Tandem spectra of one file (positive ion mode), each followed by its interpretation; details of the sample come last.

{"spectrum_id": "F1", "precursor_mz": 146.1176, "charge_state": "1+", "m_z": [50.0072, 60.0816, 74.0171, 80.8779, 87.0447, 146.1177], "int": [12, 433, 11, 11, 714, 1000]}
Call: Ion formula C7H16NO2+; adduct and structure open. Observed at 17 s.
Assigned peaks: 146.1177 C7H16NO2+ (precursor); 87.0447 C4H7O2+ (loss of C3H9N); 60.0816 C3H10N+ (loss of C4H6O2)

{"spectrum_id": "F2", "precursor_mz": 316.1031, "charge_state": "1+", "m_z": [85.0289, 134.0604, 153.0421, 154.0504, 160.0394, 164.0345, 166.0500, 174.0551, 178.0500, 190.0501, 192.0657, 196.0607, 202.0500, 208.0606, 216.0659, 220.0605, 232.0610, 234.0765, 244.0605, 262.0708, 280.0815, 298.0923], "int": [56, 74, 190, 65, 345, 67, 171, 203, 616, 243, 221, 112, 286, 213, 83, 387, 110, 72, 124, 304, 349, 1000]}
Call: Ion C13H18NO8+, likely [M+H]+ of C13H17NO8; structure open. Observed at 18 s.
Assigned peaks: 298.0923 C13H16NO7+ (loss of H2O); 280.0815 C13H14NO6+ (loss of 2 H2O); 262.0708 C13H12NO5+ (loss of 3 H2O); 244.0605 C13H10NO4+ (loss of H8O4); 234.0765 C12H12NO4+ (loss of CH6O4); 232.0610 C12H10NO4+ (loss of CH8O4); 220.0605 C11H10NO4+ (loss of C2H8O4); 216.0659 C12H10NO3+; 208.0606 C10H10NO4+; 202.0500 C11H8NO3+; 196.0607 C9H10NO4+; 192.0657 C10H10NO3+; 190.0501 C10H8NO3+; 178.0500 C9H8NO3+; 174.0551 C10H8NO2+; 166.0500 C8H8NO3+; 164.0345 C8H6NO3+; 160.0394 C9H6NO2+; 154.0504 C7H8NO3+; 153.0421 C7H7NO3+•; 134.0604 C8H8NO+; 85.0289 C4H5O2+

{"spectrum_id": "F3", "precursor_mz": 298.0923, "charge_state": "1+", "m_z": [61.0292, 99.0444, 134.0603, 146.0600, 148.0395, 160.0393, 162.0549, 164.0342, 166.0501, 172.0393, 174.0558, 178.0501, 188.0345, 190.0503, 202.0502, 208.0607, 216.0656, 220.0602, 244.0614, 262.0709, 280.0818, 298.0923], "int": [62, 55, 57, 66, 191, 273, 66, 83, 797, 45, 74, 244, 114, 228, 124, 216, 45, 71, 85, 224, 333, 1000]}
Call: Ion formula C13H16NO7+; adduct and structure open. Possibly an in-source product of F2. Observed at 19 s.
Assigned peaks: 298.0923 C13H16NO7+ (precursor); 280.0818 C13H14NO6+ (loss of H2O); 262.0709 C13H12NO5+ (loss of 2 H2O); 244.0614 C13H10NO4+ (loss of 3 H2O); 220.0602 C11H10NO4+ (loss of C2H6O3); 216.0656 C12H10NO3+ (loss of CH6O4); 208.0607 C10H10NO4+ (loss of C3H6O3); 202.0502 C11H8NO3+ (loss of C2H8O4); 190.0503 C10H8NO3+; 188.0345 C10H6NO3+; 178.0501 C9H8NO3+; 174.0558 C10H8NO2+; 172.0393 C10H6NO2+; 166.0501 C8H8NO3+; 164.0342 C8H6NO3+; 162.0549 C9H8NO2+; 160.0393 C9H6NO2+; 148.0395 C8H6NO2+; 146.0600 C9H8NO+; 134.0603 C8H8NO+; 99.0444 C5H7O2+; 61.0292 C2H5O2+

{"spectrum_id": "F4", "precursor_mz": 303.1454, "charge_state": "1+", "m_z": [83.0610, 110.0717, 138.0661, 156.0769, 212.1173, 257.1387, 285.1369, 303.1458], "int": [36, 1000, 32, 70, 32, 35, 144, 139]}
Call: Ion C15H19N4O3+, likely [M+H]+ of C15H18N4O3; structure open. Likely class: Carboxylic acids and derivatives. Observed at 24 s.
Assigned peaks: 303.1458 C15H19N4O3+ (precursor); 156.0769 C6H10N3O2+; 110.0717 C5H8N3+
Candidates for C15H18N4O3 [M+H]+, with the chance of each: Histidinyl-Phenylalanine, NC(Cc1cnc[nH]1)C(=O)NC(Cc1ccccc1)C(=O)O 0.19; Phe-his, NC(Cc1ccccc1)C(=O)NC(Cc1cnc[nH]1)C(=O)O 0.04; none of these 0.77

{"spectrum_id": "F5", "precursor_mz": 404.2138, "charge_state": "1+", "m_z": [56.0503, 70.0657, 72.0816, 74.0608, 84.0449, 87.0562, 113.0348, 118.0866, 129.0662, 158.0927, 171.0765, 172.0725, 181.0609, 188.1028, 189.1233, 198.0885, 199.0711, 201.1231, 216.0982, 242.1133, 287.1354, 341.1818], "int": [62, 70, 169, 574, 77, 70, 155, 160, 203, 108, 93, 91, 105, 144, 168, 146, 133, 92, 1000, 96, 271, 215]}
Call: Ion C16H30N5O7+, likely [M+H]+ of C16H29N5O7; structure open. Likely class: Carboxylic acids and derivatives. Observed at 26 s.
Assigned peaks: 341.1818 C15H25N4O5+ (loss of CH5NO2); 287.1354 C11H19N4O5+; 242.1133 C10H16N3O4+; 216.0982 C8H14N3O4+; 201.1231 C9H17N2O3+; 199.0711 C8H11N2O4+; 198.0885 C8H12N3O3+; 189.1233 C8H17N2O3+; 188.1028 C7H14N3O3+; 181.0609 C8H9N2O3+; 172.0725 C6H10N3O3+; 171.0765 C7H11N2O3+; 158.0927 C6H12N3O2+; 129.0662 C5H9N2O2+; 118.0866 C5H12NO2+; 113.0348 C4H5N2O2+; 87.0562 C3H7N2O+; 84.0449 C4H6NO+; 74.0608 C3H8NO+; 72.0816 C4H10N+; 70.0657 C4H8N+; 56.0503 C3H6N+
Candidates for C16H29N5O7 [M+H]+, with the chance of each: CC(NC(=O)C(CC(N)=O)NC(=O)C(N)C(C)O)C(=O)NC(C(=O)O)C(C)C (in silico) 0.20; none of these 0.80

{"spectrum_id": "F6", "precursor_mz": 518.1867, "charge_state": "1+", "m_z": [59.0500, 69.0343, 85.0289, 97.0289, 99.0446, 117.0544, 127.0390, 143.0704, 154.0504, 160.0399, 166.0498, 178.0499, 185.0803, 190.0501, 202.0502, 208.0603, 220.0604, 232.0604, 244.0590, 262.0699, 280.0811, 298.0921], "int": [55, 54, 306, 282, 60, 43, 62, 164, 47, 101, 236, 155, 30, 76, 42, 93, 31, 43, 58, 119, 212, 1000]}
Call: Ion formula C22H32NO13+; adduct and structure open. Observed at 29 s.
Assigned peaks: 298.0921 C13H16NO7+; 232.0604 C12H10NO4+; 208.0603 C10H10NO4+; 202.0502 C11H8NO3+; 190.0501 C10H8NO3+; 178.0499 C9H8NO3+; 166.0498 C8H8NO3+; 160.0399 C9H6NO2+; 154.0504 C7H8NO3+; 143.0704 C7H11O3+; 127.0390 C6H7O3+; 117.0544 C5H9O3+; 99.0446 C5H7O2+; 97.0289 C5H5O2+; 85.0289 C4H5O2+; 69.0343 C4H5O+; 59.0500 C3H7O+

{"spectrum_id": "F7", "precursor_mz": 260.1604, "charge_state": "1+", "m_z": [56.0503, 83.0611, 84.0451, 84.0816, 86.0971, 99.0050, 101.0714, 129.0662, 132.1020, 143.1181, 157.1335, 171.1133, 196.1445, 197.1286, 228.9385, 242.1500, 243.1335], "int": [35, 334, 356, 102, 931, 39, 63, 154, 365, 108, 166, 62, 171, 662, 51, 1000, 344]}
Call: Ion C11H22N3O4+, likely [M+H]+ of C11H21N3O4; structure open. Likely class: Carboxylic acids and derivatives. Observed at 30 s.
Assigned peaks: 243.1335 C11H19N2O4+ (loss of NH3); 242.1500 C11H20N3O3+ (loss of H2O); 197.1286 C10H17N2O2+ (loss of CH5NO2); 196.1445 C10H18N3O+ (loss of CH2O2 + H2O); 171.1133 C8H15N2O2+ (loss of C3H7NO2); 157.1335 C8H17N2O+; 143.1181 C7H15N2O+; 132.1020 C6H14NO2+; 129.0662 C5H9N2O2+; 101.0714 C4H9N2O+; 86.0971 C5H12N+; 84.0816 C5H10N+; 84.0451 C4H6NO+; 83.0611 C4H7N2+
Candidates for C11H21N3O4 [M+H]+, with the chance of each: Gln-Ile, CCC(C)C(NC(=O)C(N)CCC(N)=O)C(=O)O 0.10; Gln-Leu, CC(C)CC(NC(=O)C(N)CCC(N)=O)C(=O)O 0.06; none of these 0.84

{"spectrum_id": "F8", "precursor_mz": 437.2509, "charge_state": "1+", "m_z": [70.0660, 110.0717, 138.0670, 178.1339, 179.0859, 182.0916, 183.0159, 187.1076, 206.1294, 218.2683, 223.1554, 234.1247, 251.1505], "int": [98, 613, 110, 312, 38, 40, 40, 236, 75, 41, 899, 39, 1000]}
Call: Ion C20H33N6O5+, likely [M+H]+ of C20H32N6O5; structure open. Likely class: Polypeptides. Observed at 31 s.
Assigned peaks: 251.1505 C12H19N4O2+; 223.1554 C11H19N4O+; 206.1294 C11H16N3O+; 187.1076 C8H15N2O3+; 178.1339 C10H16N3+; 138.0670 C6H8N3O+; 110.0717 C5H8N3+; 70.0660 C4H8N+
Candidates for C20H32N6O5 [M+H]+, with the chance of each: CCC(C)C(NC(=O)C(N)Cc1cnc[nH]1)C(=O)N1CCCC1C(=O)NC(C)C(=O)O (in silico) 0.09; CC(C)CC(NC(=O)C(N)Cc1cnc[nH]1)C(=O)N1CCCC1C(=O)NC(C)C(=O)O (in silico) 0.04; none of these 0.87

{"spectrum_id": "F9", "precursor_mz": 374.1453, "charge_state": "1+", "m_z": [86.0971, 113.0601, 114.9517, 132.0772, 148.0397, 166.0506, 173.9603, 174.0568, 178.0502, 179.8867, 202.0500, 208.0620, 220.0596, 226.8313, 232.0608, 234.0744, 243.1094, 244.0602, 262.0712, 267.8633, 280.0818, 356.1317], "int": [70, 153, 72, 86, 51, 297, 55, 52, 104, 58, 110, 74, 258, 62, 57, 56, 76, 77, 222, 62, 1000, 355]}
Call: Ion formula C16H24NO9+; adduct and structure open. Likely class: Benzene and substituted derivatives. Observed at 31 s.
Assigned peaks: 280.0818 C13H14NO6+ (loss of C3H10O3); 262.0712 C13H12NO5+; 244.0602 C13H10NO4+; 202.0500 C11H8NO3+; 178.0502 C9H8NO3+; 166.0506 C8H8NO3+; 148.0397 C8H6NO2+; 113.0601 C6H9O2+; 86.0971 C5H12N+

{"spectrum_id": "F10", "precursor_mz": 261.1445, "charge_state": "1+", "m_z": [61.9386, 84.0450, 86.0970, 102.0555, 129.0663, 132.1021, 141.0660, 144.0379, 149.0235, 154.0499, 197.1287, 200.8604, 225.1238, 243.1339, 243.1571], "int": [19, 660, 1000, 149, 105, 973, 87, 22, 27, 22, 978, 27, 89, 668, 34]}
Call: Ion C11H21N2O5+, likely [M+H]+ of C11H20N2O5; structure open. Likely class: Carboxylic acids and derivatives. Observed at 34 s.
Assigned peaks: 243.1339 C11H19N2O4+ (loss of H2O); 225.1238 C11H17N2O3+ (loss of 2 H2O); 197.1287 C10H17N2O2+ (loss of CH2O2 + H2O); 141.0660 C6H9N2O2+; 132.1021 C6H14NO2+; 129.0663 C5H9N2O2+; 102.0555 C4H8NO2+; 86.0970 C5H12N+; 84.0450 C4H6NO+
Candidates for C11H20N2O5 [M+H]+, with the chance of each: Glu-Leu, CC(C)CC(NC(=O)C(N)CCC(=O)O)C(=O)O 0.50; glutamylisoleucine, CCC(C)C(NC(=O)C(N)CCC(=O)O)C(=O)O 0.04; none of these 0.46

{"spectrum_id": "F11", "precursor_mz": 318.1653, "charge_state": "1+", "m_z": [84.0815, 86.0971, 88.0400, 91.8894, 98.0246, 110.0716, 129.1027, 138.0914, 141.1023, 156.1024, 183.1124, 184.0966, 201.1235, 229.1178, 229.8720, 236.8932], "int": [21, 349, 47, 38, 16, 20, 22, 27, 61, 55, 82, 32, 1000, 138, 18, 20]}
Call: Ion C13H24N3O6+, likely [M+H]+ of C13H23N3O6; structure open. Likely class: Polypeptides. Observed at 34 s.
Assigned peaks: 229.1178 C10H17N2O4+ (loss of C3H7NO2); 201.1235 C9H17N2O3+; 183.1124 C9H15N2O2+; 156.1024 C8H14NO2+; 141.1023 C7H13N2O+; 88.0400 C3H6NO2+; 86.0971 C5H12N+
Candidates for C13H23N3O6 [M+H]+, with the chance of each: Asp-Ile-Ala, CCC(C)C(NC(=O)C(N)CC(=O)O)C(=O)NC(C)C(=O)O 0.12; Asp-Leu-Ala, CC(C)CC(NC(=O)C(N)CC(=O)O)C(=O)NC(C)C(=O)O 0.11; none of these 0.77

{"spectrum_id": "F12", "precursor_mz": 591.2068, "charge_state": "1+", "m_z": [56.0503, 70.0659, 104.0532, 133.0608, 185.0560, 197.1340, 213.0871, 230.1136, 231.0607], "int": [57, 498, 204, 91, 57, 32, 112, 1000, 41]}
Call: Ion formula C22H35N6O11S+; adduct and structure open. Likely class: Polypeptides. Observed at 34 s.
Assigned peaks: 231.0607 C8H11N2O6+; 230.1136 C9H16N3O4+; 213.0871 C9H13N2O4+; 185.0560 C7H9N2O4+; 133.0608 C4H9N2O3+; 104.0532 C4H10NS+; 70.0659 C4H8N+; 56.0503 C3H6N+

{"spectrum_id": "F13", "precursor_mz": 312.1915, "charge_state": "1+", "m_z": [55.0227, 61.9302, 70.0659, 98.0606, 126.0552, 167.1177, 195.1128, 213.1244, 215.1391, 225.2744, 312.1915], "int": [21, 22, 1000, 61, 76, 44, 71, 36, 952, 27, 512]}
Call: Ion C15H26N3O4+, likely [M+H]+ of C15H25N3O4; structure open. Likely class: Polypeptides. Observed at 35 s.
Assigned peaks: 312.1915 C15H26N3O4+ (precursor); 215.1391 C10H19N2O3+ (loss of C5H7NO); 195.1128 C10H15N2O2+; 167.1177 C9H15N2O+; 126.0552 C6H8NO2+; 98.0606 C5H8NO+; 70.0659 C4H8N+
Candidates for C15H25N3O4 [M+H]+, with the chance of each: Pro-Pro-Val, CC(C)C(NC(=O)C1CCCN1C(=O)C1CCCN1)C(=O)O 0.39; Val-pro-pro, CC(C)C(N)C(=O)N1CCCC1C(=O)N1CCCC1C(=O)O 0.11; Pro-Val-Pro, CC(C)C(NC(=O)C1CCCN1)C(=O)N1CCCC1C(=O)O 0.07; none of these 0.43

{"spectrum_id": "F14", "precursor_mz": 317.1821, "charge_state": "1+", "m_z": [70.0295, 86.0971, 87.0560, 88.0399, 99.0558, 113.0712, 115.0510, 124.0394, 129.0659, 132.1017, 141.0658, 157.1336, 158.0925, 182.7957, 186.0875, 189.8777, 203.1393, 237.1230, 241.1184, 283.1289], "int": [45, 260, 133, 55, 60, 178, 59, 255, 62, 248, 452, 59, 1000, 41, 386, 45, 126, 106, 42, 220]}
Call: Ion C13H25N4O5+, likely [M+H]+ of C13H24N4O5; structure open. Likely class: Polypeptides. Observed at 39 s.
Assigned peaks: 241.1184 C11H17N2O4+ (loss of C2H8N2O); 237.1230 C12H17N2O3+ (loss of CH8N2O2); 203.1393 C9H19N2O3+; 186.0875 C7H12N3O3+; 158.0925 C6H12N3O2+; 157.1336 C8H17N2O+; 141.0658 C6H9N2O2+; 132.1017 C6H14NO2+; 129.0659 C5H9N2O2+; 124.0394 C6H6NO2+; 115.0510 C4H7N2O2+; 113.0712 C5H9N2O+; 99.0558 C4H7N2O+; 88.0399 C3H6NO2+; 87.0560 C3H7N2O+; 86.0971 C5H12N+; 70.0295 C3H4NO+
Candidates for C13H24N4O5 [M+H]+, with the chance of each: Asn-Ala-Leu, CC(C)CC(NC(=O)C(C)NC(=O)C(N)CC(N)=O)C(=O)O 0.19; Asn-Ala-Ile, CCC(C)C(NC(=O)C(C)NC(=O)C(N)CC(N)=O)C(=O)O 0.11; none of these 0.70

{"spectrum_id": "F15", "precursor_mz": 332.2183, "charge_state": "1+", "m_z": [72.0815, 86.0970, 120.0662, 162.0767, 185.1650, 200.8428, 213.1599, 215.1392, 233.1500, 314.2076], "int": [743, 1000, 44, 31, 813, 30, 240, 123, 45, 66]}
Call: Ion C15H30N3O5+, likely [M+H]+ of C15H29N3O5; structure open. Observed at 40 s.
Assigned peaks: 314.2076 C15H28N3O4+ (loss of H2O); 233.1500 C10H21N2O4+ (loss of C5H9NO); 215.1392 C10H19N2O3+; 213.1599 C11H21N2O2+; 185.1650 C10H21N2O+; 120.0662 C4H10NO3+; 86.0970 C5H12N+; 72.0815 C4H10N+
Candidates for C15H29N3O5 [M+H]+, with the chance of each: Leu-Val-Thr, CC(C)CC(N)C(=O)NC(C(=O)NC(C(=O)O)C(C)O)C(C)C 0.09; Ile-Val-Thr, CCC(C)C(N)C(=O)NC(C(=O)NC(C(=O)O)C(C)O)C(C)C 0.03; none of these 0.88

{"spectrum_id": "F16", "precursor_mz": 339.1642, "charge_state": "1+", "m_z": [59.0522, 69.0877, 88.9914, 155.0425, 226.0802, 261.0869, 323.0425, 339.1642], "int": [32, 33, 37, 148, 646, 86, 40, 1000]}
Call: Ion C13H24N4NaO5+, likely [M+Na]+ of C13H24N4O5; structure open. Likely class: Polypeptides. Another ion of the same compound would help confirm this. Observed at 40 s.
Assigned peaks: 339.1642 C13H24N4NaO5+ (precursor); 226.0802 C7H13N3NaO4+; 155.0425 C4H8N2NaO3+

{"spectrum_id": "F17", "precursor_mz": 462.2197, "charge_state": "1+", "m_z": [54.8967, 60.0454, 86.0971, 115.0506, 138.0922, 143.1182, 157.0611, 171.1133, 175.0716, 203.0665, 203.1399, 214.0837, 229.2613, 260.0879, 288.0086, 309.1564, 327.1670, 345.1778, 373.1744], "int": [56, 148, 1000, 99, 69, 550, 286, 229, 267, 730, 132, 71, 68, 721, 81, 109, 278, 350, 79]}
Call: Ion C18H32N5O9+, likely [M+H]+ of C18H31N5O9; structure open. Likely class: Polypeptides. Observed at 42 s.
Assigned peaks: 345.1778 C14H25N4O6+; 327.1670 C14H23N4O5+; 309.1564 C14H21N4O4+; 260.0879 C9H14N3O6+; 203.1399 C9H19N2O3+; 203.0665 C7H11N2O5+; 175.0716 C6H11N2O4+; 171.1133 C8H15N2O2+; 157.0611 C6H9N2O3+; 143.1182 C7H15N2O+; 138.0922 C8H12NO+; 115.0506 C4H7N2O2+; 86.0971 C5H12N+; 60.0454 C2H6NO+

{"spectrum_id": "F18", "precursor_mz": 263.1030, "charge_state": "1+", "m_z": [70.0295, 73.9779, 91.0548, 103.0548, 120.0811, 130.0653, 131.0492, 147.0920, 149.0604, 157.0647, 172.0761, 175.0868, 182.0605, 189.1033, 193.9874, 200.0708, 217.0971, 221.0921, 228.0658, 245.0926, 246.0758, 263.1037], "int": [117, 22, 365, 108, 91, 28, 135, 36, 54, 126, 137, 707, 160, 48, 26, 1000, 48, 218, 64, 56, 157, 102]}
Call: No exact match. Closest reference: Aspartame, COC(=O)C(Cc1ccccc1)NC(=O)C(N)CC(=O)O ([M+H-H2O]+ 277.1183), shifted by -14.0157 (-CH2). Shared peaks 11, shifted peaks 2. Ion formula C13H15N2O4+. The formula is firmer than the structure. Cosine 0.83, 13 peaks. Observed at 43 s.
Assigned peaks: 263.1037 C13H15N2O4+ (precursor); 246.0758 C13H12NO4+ (loss of NH3); 245.0926 C13H13N2O3+ (loss of H2O); 221.0921 C11H13N2O3+ (loss of C2H2O); 217.0971 C12H13N2O2+ (loss of CH2O2); 200.0708 C12H10NO2+ (loss of CH5NO2); 189.1033 C11H13N2O+ (loss of C2H2O3); 182.0605 C12H8NO+ (loss of CH7NO3); 175.0868 C10H11N2O+ (loss of C3H4O3); 131.0492 C9H7O+; 120.0811 C8H10N+; 103.0548 C8H7+; 91.0548 C7H7+; 70.0295 C3H4NO+

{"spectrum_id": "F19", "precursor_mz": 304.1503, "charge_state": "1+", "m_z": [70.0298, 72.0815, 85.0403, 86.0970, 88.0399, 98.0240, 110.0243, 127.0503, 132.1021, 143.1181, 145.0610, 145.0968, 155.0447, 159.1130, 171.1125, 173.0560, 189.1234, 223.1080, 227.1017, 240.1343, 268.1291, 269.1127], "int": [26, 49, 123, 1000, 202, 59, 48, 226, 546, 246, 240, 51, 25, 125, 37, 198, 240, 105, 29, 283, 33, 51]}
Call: Ion C12H22N3O6+, likely [M+H]+ of C12H21N3O6; structure open. Likely class: Polypeptides. Observed at 45 s.
Assigned peaks: 240.1343 C11H18N3O3+ (loss of CH2O2 + H2O); 223.1080 C11H15N2O3+ (loss of CH7NO3); 189.1234 C8H17N2O3+; 173.0560 C6H9N2O4+; 159.1130 C7H15N2O2+; 145.0968 C6H13N2O2+; 145.0610 C5H9N2O3+; 143.1181 C7H15N2O+; 132.1021 C6H14NO2+; 127.0503 C5H7N2O2+; 110.0243 C5H4NO2+; 98.0240 C4H4NO2+; 88.0399 C3H6NO2+; 86.0970 C5H12N+; 85.0403 C3H5N2O+; 72.0815 C4H10N+
Candidates for C12H21N3O6 [M+H]+, with the chance of each: Asp-Gly-Leu, CC(C)CC(NC(=O)CNC(=O)C(N)CC(=O)O)C(=O)O 0.16; Asp-Gly-Ile, CCC(C)C(NC(=O)CNC(=O)C(N)CC(=O)O)C(=O)O 0.09; none of these 0.75

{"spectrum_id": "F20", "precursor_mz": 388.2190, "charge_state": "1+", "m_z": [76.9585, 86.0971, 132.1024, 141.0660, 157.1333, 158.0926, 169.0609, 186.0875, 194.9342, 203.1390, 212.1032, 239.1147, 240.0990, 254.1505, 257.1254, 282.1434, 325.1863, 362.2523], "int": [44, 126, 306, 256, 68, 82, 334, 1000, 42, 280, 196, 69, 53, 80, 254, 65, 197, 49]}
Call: Ion C16H30N5O6+, likely [M+H]+ of C16H29N5O6; structure open. Observed at 49 s.
Assigned peaks: 257.1254 C10H17N4O4+; 254.1505 C12H20N3O3+; 240.0990 C10H14N3O4+; 239.1147 C10H15N4O3+; 212.1032 C9H14N3O3+; 203.1390 C9H19N2O3+; 186.0875 C7H12N3O3+; 169.0609 C7H9N2O3+; 158.0926 C6H12N3O2+; 157.1333 C8H17N2O+; 141.0660 C6H9N2O2+; 132.1024 C6H14NO2+; 86.0971 C5H12N+

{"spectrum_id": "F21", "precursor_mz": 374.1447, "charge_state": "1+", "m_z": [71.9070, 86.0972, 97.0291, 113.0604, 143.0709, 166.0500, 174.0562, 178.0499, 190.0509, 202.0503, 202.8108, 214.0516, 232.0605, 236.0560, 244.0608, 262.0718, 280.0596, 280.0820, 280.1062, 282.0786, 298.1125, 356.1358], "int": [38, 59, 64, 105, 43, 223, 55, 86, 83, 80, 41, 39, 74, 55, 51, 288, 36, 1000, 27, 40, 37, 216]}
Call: Ion formula C16H24NO9+; adduct and structure open. Likely class: Benzene and substituted derivatives. Observed at 53 s.
Assigned peaks: 280.0820 C13H14NO6+ (loss of C3H10O3); 262.0718 C13H12NO5+; 244.0608 C13H10NO4+; 202.0503 C11H8NO3+; 190.0509 C10H8NO3+; 178.0499 C9H8NO3+; 174.0562 C10H8NO2+; 166.0500 C8H8NO3+; 143.0709 C7H11O3+; 113.0604 C6H9O2+; 97.0291 C5H5O2+; 86.0972 C5H12N+

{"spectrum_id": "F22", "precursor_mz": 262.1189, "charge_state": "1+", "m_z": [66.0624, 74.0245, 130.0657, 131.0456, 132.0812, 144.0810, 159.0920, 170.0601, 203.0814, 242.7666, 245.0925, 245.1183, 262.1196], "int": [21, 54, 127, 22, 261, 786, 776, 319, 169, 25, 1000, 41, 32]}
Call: Level 2: Trp-gly | C13H15N3O3 | [M+H]+ | c1ccc2[nH]cc(CC(N)C(=O)NCC(=O)O)c2c1. (Organic acids and derivatives > Carboxylic acids and derivatives). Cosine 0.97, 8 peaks. Observed at 54 s.
Assigned peaks: 262.1196 C13H16N3O3+ (precursor); 245.0925 C13H13N2O3+ (loss of NH3); 203.0814 C11H11N2O2+ (loss of C2H5NO); 170.0601 C11H8NO+ (loss of C2H8N2O2); 159.0920 C10H11N2+ tryptophan immonium; 144.0810 C10H10N+; 132.0812 C9H10N+; 130.0657 C9H8N+ indolylmethyl (quinolinium); 74.0245 C2H4NO2+

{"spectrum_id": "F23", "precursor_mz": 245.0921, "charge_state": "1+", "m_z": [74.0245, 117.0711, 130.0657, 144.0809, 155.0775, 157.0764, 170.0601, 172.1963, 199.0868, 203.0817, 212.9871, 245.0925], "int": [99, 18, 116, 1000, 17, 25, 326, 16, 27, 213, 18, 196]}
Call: Ion formula probably C13H13N2O3+. Observed at 54 s.
Assigned peaks: 245.0925 C13H13N2O3+ (precursor); 203.0817 C11H11N2O2+ (loss of C2H2O); 170.0601 C11H8NO+ (loss of C2H5NO2); 144.0809 C10H10N+; 130.0657 C9H8N+; 74.0245 C2H4NO2+

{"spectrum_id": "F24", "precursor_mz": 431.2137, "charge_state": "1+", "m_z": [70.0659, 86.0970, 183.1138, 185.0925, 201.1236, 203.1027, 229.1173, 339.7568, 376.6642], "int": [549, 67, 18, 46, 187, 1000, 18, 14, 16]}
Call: Ion C18H31N4O8+, likely [M+H]+ of C18H30N4O8; structure open. Likely class: Polypeptides. Observed at 55 s.
Assigned peaks: 203.1027 C8H15N2O4+; 201.1236 C9H17N2O3+; 185.0925 C8H13N2O3+; 86.0970 C5H12N+; 70.0659 C4H8N+
Candidates for C18H30N4O8 [M+H]+, with the chance of each: CCC(C)C(NC(=O)C(N)CC(=O)O)C(=O)N1CCCC1C(=O)NC(CO)C(=O)O (in silico) 0.11; CC(C)CC(NC(=O)C(N)CC(=O)O)C(=O)N1CCCC1C(=O)NC(CO)C(=O)O (in silico) 0.06; none of these 0.83

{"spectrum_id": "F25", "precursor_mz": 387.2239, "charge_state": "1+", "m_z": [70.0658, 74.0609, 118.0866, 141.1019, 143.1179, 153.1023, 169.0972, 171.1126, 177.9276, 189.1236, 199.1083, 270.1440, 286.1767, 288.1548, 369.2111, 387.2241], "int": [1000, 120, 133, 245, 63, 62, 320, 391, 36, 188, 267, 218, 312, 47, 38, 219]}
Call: Ion C17H31N4O6+, likely [M+H]+ of C17H30N4O6; structure open. Observed at 55 s.
Assigned peaks: 387.2241 C17H31N4O6+ (precursor); 286.1767 C13H24N3O4+; 199.1083 C9H15N2O3+; 189.1236 C8H17N2O3+; 171.1126 C8H15N2O2+; 169.0972 C8H13N2O2+; 153.1023 C8H13N2O+; 143.1179 C7H15N2O+; 141.1019 C7H13N2O+; 118.0866 C5H12NO2+; 74.0609 C3H8NO+; 70.0658 C4H8N+
Candidates for C17H30N4O6 [M+H]+, with the chance of each: CC(NC(=O)C1CCCN1C(=O)C(N)C(C)O)C(=O)NC(C(=O)O)C(C)C (in silico) 0.20; none of these 0.80

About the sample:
Sample origin: Homo sapiens
MS platform: Q Exactive
Preparation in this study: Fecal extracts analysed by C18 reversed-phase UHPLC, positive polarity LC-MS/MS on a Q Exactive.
Run details: method: C18 RP-UHPLC, positive LC-MS/MS, Q Exactive; time: day 03; material: feces
Data set: SEED - Hyperbaric Follow-Up Nov 2020
